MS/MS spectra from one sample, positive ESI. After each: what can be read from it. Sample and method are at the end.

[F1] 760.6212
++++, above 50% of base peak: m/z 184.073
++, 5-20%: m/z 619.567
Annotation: Lipid: PC O-35:1 (C43H86NO7P, [M+H]+).
Assigned peaks: m/z 184.073 C5H15NO4P+

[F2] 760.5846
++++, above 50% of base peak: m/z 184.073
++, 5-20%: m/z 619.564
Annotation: Composition C42H83NO8P+; not identified further. Confidence 0.99.
Assigned peaks: m/z 184.073 C5H15NO4P+; m/z 619.564 C40H75O4+

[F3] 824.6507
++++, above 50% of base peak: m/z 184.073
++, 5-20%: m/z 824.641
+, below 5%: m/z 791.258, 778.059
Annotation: Lipid: PC O-40:4 (C48H90NO7P, [M+H]+). Sum composition; the individual chains are not resolved.
Assigned peaks: m/z 184.073 C5H15NO4P+; m/z 824.641 precursor

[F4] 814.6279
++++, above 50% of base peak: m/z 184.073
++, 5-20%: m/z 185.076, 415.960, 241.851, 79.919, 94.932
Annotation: Lipid: PC 38:2 (C46H88NO8P, [M+H]+).
Assigned peaks: m/z 184.073 C5H15NO4P+

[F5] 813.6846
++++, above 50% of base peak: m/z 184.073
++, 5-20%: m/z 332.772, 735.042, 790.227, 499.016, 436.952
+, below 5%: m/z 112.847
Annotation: Fragments are those of a sphingomyelin. Mass fits SM 42:2;O2, C47H93N2O6P, as [M+H]+.
Assigned peaks: m/z 184.073 C5H15NO4P+

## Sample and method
Organism: Homo sapiens
Instrument: Thermo Q Exactive Orbitrap
Study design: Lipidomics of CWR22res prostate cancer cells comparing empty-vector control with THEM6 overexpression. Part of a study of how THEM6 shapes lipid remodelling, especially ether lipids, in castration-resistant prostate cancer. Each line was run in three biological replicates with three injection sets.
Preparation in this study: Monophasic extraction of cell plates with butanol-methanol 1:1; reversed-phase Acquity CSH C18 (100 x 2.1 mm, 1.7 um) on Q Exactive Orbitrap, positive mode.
Run details: genotype: empty vector control; material: prostate cancer cells; strain: CWR22res; extract: butanol-methanol 1:1
Title: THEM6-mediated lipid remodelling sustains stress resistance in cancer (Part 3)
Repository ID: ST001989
